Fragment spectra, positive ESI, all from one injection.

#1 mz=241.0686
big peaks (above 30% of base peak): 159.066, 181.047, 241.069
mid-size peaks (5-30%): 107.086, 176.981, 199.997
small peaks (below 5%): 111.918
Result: triacetin, CC(=O)OCC(COC(C)=O)OC(C)=O; C9H14O6, [M+Na]+. No standard was run. Retention time: 3.2 min.
Peak formulas, by exact mass: 241.069: C9H14NaO6+ (precursor); 181.047: C7H10NaO4+ (loss of C2H4O2); 159.066: C7H11O4+ (loss of C2H3NaO2)
Structure candidates for C9H14O6 [M+Na]+, most likely first: triacetin, CC(=O)OCC(COC(C)=O)OC(C)=O (0.91); other (0.09)

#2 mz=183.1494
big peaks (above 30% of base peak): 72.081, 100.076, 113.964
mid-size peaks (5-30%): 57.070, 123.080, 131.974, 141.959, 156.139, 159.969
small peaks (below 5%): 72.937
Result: Ion formula C10H19N2O+; adduct and structure open. Retention time: 3.8 min.
Peak formulas, by exact mass: 156.139: C9H18NO+ (loss of HCN); 123.080: C8H11O+ (loss of C2H8N2); 100.076: C5H10NO+ (loss of C5H9N); 72.081: C4H10N+ (loss of C6H9NO); 57.070: C4H9+ (loss of C6H10N2O)

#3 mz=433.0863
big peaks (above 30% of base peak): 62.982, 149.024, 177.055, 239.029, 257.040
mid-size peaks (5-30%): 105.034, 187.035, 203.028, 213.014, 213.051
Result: Not annotated. Retention time: 4.2 min.

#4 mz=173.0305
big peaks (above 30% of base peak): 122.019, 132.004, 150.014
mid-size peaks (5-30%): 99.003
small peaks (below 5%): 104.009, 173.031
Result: Not annotated. Retention time: 4.8 min.

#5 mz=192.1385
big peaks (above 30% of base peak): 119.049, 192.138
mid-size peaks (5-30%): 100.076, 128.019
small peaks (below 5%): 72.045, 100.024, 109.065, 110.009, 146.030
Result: Ion formula C12H18NO+; adduct and structure open. Likely class: Benzene and substituted derivatives. Retention time: 5.8 min.
Peak formulas, by exact mass: 192.138: C12H18NO+ (precursor); 119.049: C8H7O+ (loss of C4H11N); 100.076: C5H10NO+ (loss of C7H8)

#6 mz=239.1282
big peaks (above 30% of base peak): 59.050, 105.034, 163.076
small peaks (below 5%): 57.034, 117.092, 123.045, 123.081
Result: C13H19O4+; most likely C13H18O4 as [M+H]+. No structure assigned. Retention time: 5.8 min.
Peak formulas, by exact mass: 163.076: C10H11O2+ (loss of C3H8O2); 105.034: C7H5O+ (loss of C6H14O3); 59.050: C3H7O+ (loss of C10H12O3)
Structure candidates for C13H18O4 [M+H]+, most likely first: 2-[2-(2-methoxyethoxy)ethoxy]-1-phenylethanone, COCCOCCOCC(=O)c1ccccc1 (0.14); 1-(2-hydroxypropoxy)propan-2-yl benzoate, CC(O)COCC(C)OC(=O)c1ccccc1 (0.09); other (0.77)

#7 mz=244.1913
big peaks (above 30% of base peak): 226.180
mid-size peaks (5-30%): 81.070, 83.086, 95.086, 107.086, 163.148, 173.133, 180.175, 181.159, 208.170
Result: C13H26NO3+; most likely C13H25NO3 as [M+H]+. No structure assigned. Likely class: Fatty Acyls. Retention time: 6.1 min.
Peak formulas, by exact mass: 226.180: C13H24NO2+ (loss of H2O); 208.170: C13H22NO+ (loss of 2 H2O); 181.159: C12H21O+ (loss of CH5NO2); 180.175: C12H22N+ (loss of CH2O2 + H2O); 173.133: C13H17+ (loss of H9NO3); 163.148: C12H19+ (loss of CH7NO3); 107.086: C8H11+ (loss of C5H15NO3); 95.086: C7H11+ (loss of C6H15NO3); 83.086: C6H11+ (loss of C7H15NO3); 81.070: C6H9+ (loss of C7H17NO3)
Structure candidates for C13H25NO3 [M+H]+, most likely first: 13-amino-13-oxotridecanoic acid, NC(=O)CCCCCCCCCCCC(=O)O (in silico) (0.21); other (0.79)

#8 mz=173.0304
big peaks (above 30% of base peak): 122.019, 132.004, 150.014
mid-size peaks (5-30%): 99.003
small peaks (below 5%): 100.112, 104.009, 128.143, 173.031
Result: Unassigned. Retention time: 6.4 min.

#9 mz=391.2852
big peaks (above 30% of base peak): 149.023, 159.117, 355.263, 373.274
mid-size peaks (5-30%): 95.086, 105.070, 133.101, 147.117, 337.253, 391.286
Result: Ion formula C24H39O4+; adduct and structure open. Likely class: Steroids and steroid derivatives. Retention time: 6.7 min.
Peak formulas, by exact mass: 391.286: C24H39O4+ (precursor); 373.274: C24H37O3+ (loss of H2O); 355.263: C24H35O2+ (loss of 2 H2O); 337.253: C24H33O+ (loss of 3 H2O); 159.117: C12H15+; 149.023: C8H5O3+; 147.117: C11H15+; 133.101: C10H13+; 105.070: C8H9+; 95.086: C7H11+

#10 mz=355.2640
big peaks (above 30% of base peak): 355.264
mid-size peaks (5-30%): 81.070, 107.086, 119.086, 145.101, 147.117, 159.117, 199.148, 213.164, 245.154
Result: Ion formula C24H35O2+; adduct and structure open. Likely class: Steroids and steroid derivatives. May be an in-source fragment. Retention time: 7.0 min.
Peak formulas, by exact mass: 355.264: C24H35O2+ (precursor); 245.154: C16H21O2+ (loss of C8H14); 213.164: C16H21+ (loss of C8H14O2); 199.148: C15H19+ (loss of C9H16O2); 159.117: C12H15+ (loss of C12H20O2); 147.117: C11H15+; 145.101: C11H13+; 119.086: C9H11+; 107.086: C8H11+; 81.070: C6H9+

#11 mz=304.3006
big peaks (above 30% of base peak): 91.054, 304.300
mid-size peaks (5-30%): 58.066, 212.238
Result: [M]+ of C21H38N: Benzododecinium, CCCCCCCCCCCC[N+](C)(C)Cc1ccccc1, or an isomer much like it. Likely class: Benzene and substituted derivatives. Retention time: 7.6 min.
Peak formulas, by exact mass: 304.300: C21H38N+ (precursor); 212.238: C14H30N+ (loss of C7H8); 91.054: C7H7+; 58.066: C3H8N+
Structure candidates for C21H38N [M]+, most likely first: Benzododecinium, CCCCCCCCCCCC[N+](C)(C)Cc1ccccc1 (0.97); other (0.03)

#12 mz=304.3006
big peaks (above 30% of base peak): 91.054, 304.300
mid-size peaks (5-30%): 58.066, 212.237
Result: [M]+ of C21H38N: Benzododecinium, CCCCCCCCCCCC[N+](C)(C)Cc1ccccc1, or an isomer much like it. Likely class: Benzene and substituted derivatives. Retention time: 7.7 min.
Peak formulas, by exact mass: 304.300: C21H38N+ (precursor); 212.237: C14H30N+ (loss of C7H8); 91.054: C7H7+; 58.066: C3H8N+
Structure candidates for C21H38N [M]+, most likely first: Benzododecinium, CCCCCCCCCCCC[N+](C)(C)Cc1ccccc1 (0.97); other (0.03)

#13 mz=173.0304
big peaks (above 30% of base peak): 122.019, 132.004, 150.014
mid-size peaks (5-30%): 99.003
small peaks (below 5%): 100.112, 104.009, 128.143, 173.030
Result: No annotation. Retention time: 7.8 min.

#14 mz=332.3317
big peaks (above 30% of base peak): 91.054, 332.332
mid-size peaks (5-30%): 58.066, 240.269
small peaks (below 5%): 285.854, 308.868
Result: Ion formula C23H42N+; adduct and structure open. Likely class: Benzene and substituted derivatives. Retention time: 8.5 min.
Peak formulas, by exact mass: 332.332: C23H42N+ (precursor); 240.269: C16H34N+ (loss of C7H8); 91.054: C7H7+; 58.066: C3H8N+

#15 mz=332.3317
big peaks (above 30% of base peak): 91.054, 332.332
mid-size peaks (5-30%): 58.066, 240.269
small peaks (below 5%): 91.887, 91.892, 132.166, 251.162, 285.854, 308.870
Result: [M]+ of C23H42N: Benzyl-dimethyl-tetradecylammonium, CCCCCCCCCCCCCC[N+](C)(C)Cc1ccccc1, or an isomer much like it. Likely class: Benzene and substituted derivatives. Retention time: 8.6 min.
Peak formulas, by exact mass: 332.332: C23H42N+ (precursor); 240.269: C16H34N+ (loss of C7H8); 91.054: C7H7+; 58.066: C3H8N+
Structure candidates for C23H42N [M]+, most likely first: Benzyl-dimethyl-tetradecylammonium, CCCCCCCCCCCCCC[N+](C)(C)Cc1ccccc1 (0.95); other (0.05)

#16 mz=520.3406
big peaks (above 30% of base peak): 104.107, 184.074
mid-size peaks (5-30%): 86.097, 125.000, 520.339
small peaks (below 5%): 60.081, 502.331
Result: Lipid: LPC 18:2 (C26H50NO7P, [M+H]+). Retention time: 8.7 min.
Peak formulas, by exact mass: 520.339: C26H51NO7P+ (precursor); 184.074: C5H15NO4P+; 125.000: C2H6O4P+; 104.107: C5H14NO+; 86.097: C5H12N+; 60.081: C3H10N+

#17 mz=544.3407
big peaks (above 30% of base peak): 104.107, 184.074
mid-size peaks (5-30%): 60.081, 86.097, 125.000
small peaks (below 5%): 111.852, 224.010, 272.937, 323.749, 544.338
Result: LPC 20:4, C28H50NO7P, [M+H]+; lysophosphatidylcholine by its class-specific fragments. Retention time: 8.7 min.
Peak formulas, by exact mass: 544.338: C28H51NO7P+ (precursor); 184.074: C5H15NO4P+; 125.000: C2H6O4P+; 104.107: C5H14NO+; 86.097: C5H12N+; 60.081: C3H10N+

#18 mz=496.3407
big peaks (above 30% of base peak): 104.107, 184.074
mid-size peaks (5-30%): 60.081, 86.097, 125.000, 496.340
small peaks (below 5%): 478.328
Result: LPC 16:0, C24H50NO7P, [M+H]+; lysophosphatidylcholine by its class-specific fragments. Retention time: 8.9 min.
Peak formulas, by exact mass: 496.340: C24H51NO7P+ (precursor); 184.074: C5H15NO4P+; 125.000: C2H6O4P+; 104.107: C5H14NO+; 86.097: C5H12N+; 60.081: C3H10N+

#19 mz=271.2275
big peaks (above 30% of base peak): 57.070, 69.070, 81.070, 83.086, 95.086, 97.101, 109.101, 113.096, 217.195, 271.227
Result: Level 3: related to FA 18:2;O, with -C2H2 (-26.0157 Da). Ion C16H31O3+, neutral C16H30O3. Suggests C2H2 fewer. The scaffold is a hypothesis. Retention time: 9.2 min.
Peak formulas, by exact mass: 271.227: C16H31O3+ (precursor); 217.195: C16H25+ (loss of 3 H2O); 113.096: C7H13O+ (loss of C9H18O2); 109.101: C8H13+ (loss of C8H18O3); 97.101: C7H13+ (loss of C9H18O3); 95.086: C7H11+ (loss of C9H20O3); 83.086: C6H11+ (loss of C10H20O3); 81.070: C6H9+ (loss of C10H22O3); 69.070: C5H9+; 57.070: C4H9+

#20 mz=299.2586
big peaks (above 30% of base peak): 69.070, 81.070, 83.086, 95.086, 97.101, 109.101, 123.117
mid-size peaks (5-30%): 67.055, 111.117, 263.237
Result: Ion formula C18H35O3+; adduct and structure open. Likely class: Fatty Acyls. Retention time: 9.6 min.
Peak formulas, by exact mass: 263.237: C18H31O+ (loss of 2 H2O); 123.117: C9H15+ (loss of C9H20O3); 111.117: C8H15+ (loss of C10H20O3); 109.101: C8H13+ (loss of C10H22O3); 97.101: C7H13+; 95.086: C7H11+; 83.086: C6H11+; 81.070: C6H9+; 69.070: C5H9+; 67.055: C5H7+

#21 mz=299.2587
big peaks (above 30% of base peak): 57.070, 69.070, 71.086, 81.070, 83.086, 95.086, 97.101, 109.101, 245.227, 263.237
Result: C18H35O3+; most likely C18H34O3 as [M+H]+. No structure assigned. Retention time: 9.7 min.
Peak formulas, by exact mass: 263.237: C18H31O+ (loss of 2 H2O); 245.227: C18H29+ (loss of 3 H2O); 109.101: C8H13+ (loss of C10H22O3); 97.101: C7H13+; 95.086: C7H11+; 83.086: C6H11+; 81.070: C6H9+; 71.086: C5H11+; 69.070: C5H9+; 57.070: C4H9+
Structure candidates for C18H34O3 [M+H]+, most likely first: FA 18:1+1O, CCCCCCCCC1OC1CCCCCCCC(=O)O (0.30); 10-Oxooctadecanoic acid, CCCCCCCCC(=O)CCCCCCCCC(=O)O (0.05); 12-Oxooctadecanoic acid, CCCCCCC(=O)CCCCCCCCCCC(=O)O (0.04); other (0.61)

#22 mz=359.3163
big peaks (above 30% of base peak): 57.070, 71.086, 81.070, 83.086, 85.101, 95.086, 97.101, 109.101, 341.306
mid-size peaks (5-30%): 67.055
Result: Lipid MG 18:0 (C21H42O4, [M+H]+), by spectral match. Class: monoacylglycerol. Retention time: 10.3 min.
Peak formulas, by exact mass: 341.306: C21H41O3+ (loss of H2O); 109.101: C8H13+; 97.101: C7H13+; 95.086: C7H11+; 85.101: C6H13+; 83.086: C6H11+; 81.070: C6H9+; 71.086: C5H11+; 67.055: C5H7+; 57.070: C4H9+

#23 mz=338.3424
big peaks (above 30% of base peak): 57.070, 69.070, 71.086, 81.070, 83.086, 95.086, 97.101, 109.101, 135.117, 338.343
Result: Ion formula C22H44NO+; adduct and structure open. Likely class: Fatty Acyls. May be an in-source fragment. Retention time: 10.6 min.
Peak formulas, by exact mass: 338.343: C22H44NO+ (precursor); 135.117: C10H15+; 109.101: C8H13+; 97.101: C7H13+; 95.086: C7H11+; 83.086: C6H11+; 81.070: C6H9+; 71.086: C5H11+; 69.070: C5H9+; 57.070: C4H9+

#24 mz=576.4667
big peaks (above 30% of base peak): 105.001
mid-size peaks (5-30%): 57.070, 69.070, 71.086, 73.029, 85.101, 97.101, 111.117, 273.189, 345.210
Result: C32H66NO5S+; most likely C32H62O5S as [M+NH4]+. No structure assigned. Likely class: Carboxylic acids and derivatives. Retention time: 11.1 min.
Peak formulas, by exact mass: 273.189: C15H29O2S+; 111.117: C8H15+; 105.001: C3H5O2S+; 97.101: C7H13+; 85.101: C6H13+; 73.029: C3H5O2+; 71.086: C5H11+; 69.070: C5H9+; 57.070: C4H9+
Structure candidates for C32H62O5S [M+NH4]+, most likely first: CCCCCCCCCCCCCCOC(=O)CCS(=O)CCC(=O)OCCCCCCCCCCCC (in silico) (0.20); other (0.80)

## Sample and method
Organism or sample type: Mus musculus
Mass spectrometer: Q Exactive
Preparation in this study: Microflow LC on a Q Exactive.
Study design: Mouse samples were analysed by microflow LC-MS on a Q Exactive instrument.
Method: microflow LC, Q Exactive
Data set: 07192021 samples QE data
Keywords: mouse
MassIVE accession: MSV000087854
